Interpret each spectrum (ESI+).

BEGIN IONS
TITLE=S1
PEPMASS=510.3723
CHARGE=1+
79.0554 3 C6H7+
81.0714 8
93.0707 5 C7H9+
95.0873 10
97.1029 4
107.0867 3 C8H11+
109.1020 5 C8H13+
119.0854 6 C9H11+
121.0986 3
133.1040 9
135.1173 16 C10H15+
142.0277 100 C2H9NO4P+
143.0316 4
147.1182 18 C11H15+
148.1219 3
149.1321 7
161.1340 16 C12H17+
173.1357 3
175.1491 10 C13H19+
189.1679 3
201.1629 4
215.1774 6
243.2113 4 C18H27+
273.2571 3
287.2655 3
369.3513 72
370.3564 16
371.3694 3
END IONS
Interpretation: Level 2: C29H52NO4P | [M+H]+ | O(C1CCC2(C)C(=CCC3C2CCC2(C)C(C(C)CCCC(C)C)CCC32)C1)P(=O)(O)OCCN. Observed at 6.4 min.

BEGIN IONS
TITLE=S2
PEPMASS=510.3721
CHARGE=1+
81.0711 9 C6H9+
95.0862 7 C7H11+
107.0858 5 C8H11+
109.1028 8
111.1199 4
119.0868 4 C9H11+
121.1020 4 C9H13+
133.1028 4 C10H13+
135.1178 11 C10H15+
137.1290 3
142.0274 100 C2H9NO4P+
143.0323 2
145.1007 4
147.1180 19 C11H15+
149.1334 6 C11H17+
161.1351 9
163.1476 5
175.1476 7
189.1644 3 C14H21+
201.1643 2 C15H21+
215.1787 3
233.2274 3 C17H29+
243.2108 4 C18H27+
257.2238 4
287.2738 3 C21H35+
369.3518 55 C27H45+ (C2H8NO4P lost)
370.3553 16
510.3747 3 C29H53NO4P+ precursor
END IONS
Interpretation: [M+H]+ of C29H52NO4P; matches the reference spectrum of CC(C)CCCC(C)C1CCC2C3CC=C4CC(OP(=O)(O)OCCN)CCC4(C)C3CCC12C. Observed at 6.5 min.

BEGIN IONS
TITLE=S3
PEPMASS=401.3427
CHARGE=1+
79.0550 2
81.0735 2
83.0881 2
88.0774 3
95.0866 3
97.1011 3
109.0640 3
111.1184 3
121.0651 6 C8H9O+
137.0610 100 C8H9O2+
138.0638 11
163.0770 8 C10H11O2+
165.0879 3
177.0928 24 C11H13O2+
191.1070 13 C12H15O2+
338.3486 3
END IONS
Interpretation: The ion is C27H45O2+. Class: Prenol lipids. Observed at 6.5 min.
Ranked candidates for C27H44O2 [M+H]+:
  CC(=CCCC1(C)CCc2cc(O)cc(C)c2O1)CCCC(C)CCCC(C)C, p=30%
  none of these, p=70%

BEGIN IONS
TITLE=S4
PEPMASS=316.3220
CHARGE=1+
75.0447 25 C3H7O2+
77.0385 9
85.1027 7
93.0679 9
97.1029 21
109.1025 6 C8H13+
123.1176 9 C9H15+ (C10H27NO2 lost)
125.1353 10
127.1491 10 C9H19+ (C10H23NO2 lost)
177.0880 7
181.0830 7
181.2024 11
196.1780 6
203.0856 5
251.2398 17
263.2739 6 C19H35+ (2 H2O + NH3 lost)
268.3019 23 C18H38N+ (CH4O2 lost)
270.3015 9
280.2970 8
284.2961 8 C18H38NO+ (CH4O lost)
297.3011 6
298.1891 5
298.3118 100 C19H40NO+ (H2O lost)
299.2045 6
299.3146 36
314.3081 11
314.3383 12
316.3248 73 C19H42NO2+ precursor
END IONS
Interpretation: Likely formula C19H41NO2 ([M+H]+, ion C19H42NO2+). Observed at 6.5 min.

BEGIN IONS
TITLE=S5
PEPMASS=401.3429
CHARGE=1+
81.0708 2
83.0853 2
95.0885 2
97.0985 3
109.0667 4
121.0663 3
133.0649 2
137.0607 100 C8H9O2+
138.0625 7
149.0959 2
151.0741 4
163.0765 7 C10H11O2+
165.0923 2
177.0920 38 C11H13O2+
178.0935 4
191.1073 11 C12H15O2+
338.3471 2
339.3454 2
END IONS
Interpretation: The ion is C27H45O2+. Class: Prenol lipids. Observed at 6.5 min.

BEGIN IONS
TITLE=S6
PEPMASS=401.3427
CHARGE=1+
83.0865 2
97.1018 4
109.0666 6
111.1195 5
135.0808 2
137.0606 100 C8H9O2+
138.0633 7
151.0769 5 C9H11O2+
163.0778 11
165.0928 2
177.0917 26 C11H13O2+
178.0933 3
191.1078 9 C12H15O2+
205.1243 2
338.3394 3
352.3207 2
401.3403 4 C27H45O2+ precursor
END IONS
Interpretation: The ion is C27H45O2+. Class: Prenol lipids. Observed at 6.6 min.
Ranked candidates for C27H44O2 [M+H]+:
  CC(=CCCC1(C)CCc2cc(O)cc(C)c2O1)CCCC(C)CCCC(C)C, p=30%
  none of these, p=70%

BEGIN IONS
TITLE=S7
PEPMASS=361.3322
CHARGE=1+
81.0696 7 C6H9+
83.0880 15
85.1046 17
88.0756 8
89.0610 100
97.1025 5 C7H13+
99.1166 19 C7H15+
107.0711 15 C4H11O3+
111.1183 7 C8H15+
127.1469 8
132.0929 6
133.0860 6
134.0996 7
135.1195 8
141.1207 6
141.1643 14 C10H21+
151.0963 46
187.1167 11
193.1408 7
211.2381 11
247.1037 7
247.1896 5
263.2103 6
292.6815 8
301.2481 7
341.3605 31
359.3205 8
359.3640 12
END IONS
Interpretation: Likely formula C21H44O4 ([M+H]+, ion C21H45O4+). Class: Organooxygen compounds. Observed at 6.6 min.
Ranked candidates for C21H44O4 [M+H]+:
  2-[2-(2-pentadecoxyethoxy)ethoxy]ethanol, CCCCCCCCCCCCCCCOCCOCCOCCO, p=43%
  2-[2-[2-(2-methyltetradecan-3-yloxy)ethoxy]ethoxy]ethanol, CCCCCCCCCCCC(OCCOCCOCCO)C(C)C, p=4%
  none of these, p=53%

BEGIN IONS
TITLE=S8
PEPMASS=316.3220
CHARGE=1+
81.0725 13
83.0848 7
85.1051 7
95.0849 18
96.0910 8
97.1047 6
109.1069 9
114.1400 13
129.0709 8
137.1273 9
153.0648 8
161.0980 6
177.1651 10
203.1482 9
209.0073 7
213.0793 6
221.2096 6
240.1717 8
254.2925 6
268.3017 16 C18H38N+ (CH4O2 lost)
270.2875 9
279.2342 9
280.2941 13
286.3111 6 C18H40NO+ (CH2O lost)
298.3116 100 C19H40NO+ (H2O lost)
299.3268 8
314.2995 26
316.3229 42 C19H42NO2+ precursor
END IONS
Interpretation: The ion is C19H42NO2+. Observed at 6.6 min.

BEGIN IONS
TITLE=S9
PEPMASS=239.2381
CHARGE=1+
81.0705 89 C6H9+ (C10H22O lost)
83.0849 17
85.1018 64 C6H13+ (C10H18O lost)
95.0862 100 C7H11+ (C9H20O lost)
97.1029 14
107.0868 19 C8H11+ (C8H20O lost)
109.1026 29 C8H13+ (C8H18O lost)
112.0855 14
133.0893 14
188.9652 14
239.2380 7 C16H31O+ precursor
END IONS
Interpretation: The ion is C16H31O+. Class: Fatty Acyls. Observed at 6.7 min.

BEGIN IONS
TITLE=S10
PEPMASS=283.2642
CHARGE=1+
81.0701 32 C6H9+
83.0860 53 C6H11+
85.1022 46 C6H13+ (C12H22O2 lost)
95.0889 42
97.1009 47 C7H13+ (C11H22O2 lost)
121.1012 44 C9H13+ (C9H22O2 lost)
123.1173 16 C9H15+ (C9H20O2 lost)
127.1130 19 C8H15O+ (C10H20O lost)
128.0620 16
135.1177 53 C10H15+ (C8H20O2 lost)
137.1391 23
143.1060 22
146.0957 15
149.1327 28 C11H17+ (C7H18O2 lost)
150.1279 23
163.1445 42
165.1646 20 C12H21+ (C6H14O2 lost)
166.1712 18
167.1440 18 C11H19O+ (C7H16O lost)
177.1595 20
181.1541 19
190.0583 21
199.2063 26 C13H27O+ (C5H8O lost)
200.1897 20
205.1944 17
227.1958 20
247.2437 100 C18H31+ (2 H2O lost)
265.2707 30
END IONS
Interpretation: The ion is C18H35O2+. Observed at 6.9 min.

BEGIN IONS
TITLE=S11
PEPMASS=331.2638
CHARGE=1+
79.0555 8 C6H7+
81.0713 20 C6H9+
91.0556 19 C7H7+
93.0711 13 C7H9+
95.0870 13 C7H11+
105.0711 11 C8H9+
107.0869 12 C8H11+
109.1025 10 C8H13+
117.0708 10 C9H9+
119.0863 19 C9H11+
121.1020 19 C9H13+
123.1174 10 C9H15+
131.0861 15 C10H11+
133.1015 21 C10H13+ (C12H22O2 lost)
135.1180 17 C10H15+ (C12H20O2 lost)
145.1008 11
147.1171 15 C11H15+ (C11H20O2 lost)
149.0968 12 C10H13O+ (C12H22O lost)
159.1183 8 C12H15+ (C10H20O2 lost)
161.1331 16 C12H17+ (C10H18O2 lost)
173.1340 9 C13H17+ (C9H18O2 lost)
175.1487 16 C13H19+ (C9H16O2 lost)
189.1648 8 C14H21+ (C8H14O2 lost)
201.1645 9 C15H21+ (C7H14O2 lost)
243.2122 8 C18H27+ (C4H8O2 lost)
267.2113 13 C20H27+ (C2H8O2 lost)
285.2217 28 C20H29O+ (C2H6O lost)
331.2638 100 C22H35O2+ precursor
END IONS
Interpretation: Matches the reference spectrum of FA 20:5 ethyl ester: C22H34O2, ion [M+H]+. (fatty acid ester). Observed at 7.1 min.

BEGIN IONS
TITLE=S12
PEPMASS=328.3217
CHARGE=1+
79.0579 12
82.0675 9
91.0557 18 C7H7+
93.0717 16
95.0873 11
105.0719 16
107.0872 16
109.1070 8
119.0856 17 C9H11+
123.1201 9
129.0736 9
133.1018 7 C10H13+ (C10H29NO2 lost)
135.1172 13 C10H15+ (C10H27NO2 lost)
147.1190 12
149.0985 7
155.0913 8
161.1326 32 C12H17+ (C8H25NO2 lost)
168.0955 9
173.1322 11
183.1218 11
187.1547 7
197.1383 7
243.2116 8
285.2195 9
292.3043 8
310.3115 100 C20H40NO+ (H2O lost)
311.3113 30
326.3825 9
END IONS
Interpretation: The ion is C20H42NO2+. Observed at 7.1 min.

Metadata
Sample origin: Homo sapiens
Acquired on: maXis
Study design: Fecal samples from American Gut participants were profiled by untargeted LC-MS/MS to demonstrate feature-based molecular networking. Participants are grouped by how many types of plants they eat per week, and other lifestyle factors are recorded.
Preparation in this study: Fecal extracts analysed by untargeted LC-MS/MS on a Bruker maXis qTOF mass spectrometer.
Sample: plant types per week: fewer than 5; material: feces; method: maXis qTOF LC-MS/MS
Data set: Feature-Based Molecular Networking Workshop - American Gut subset with metadata for plant consumption
Repository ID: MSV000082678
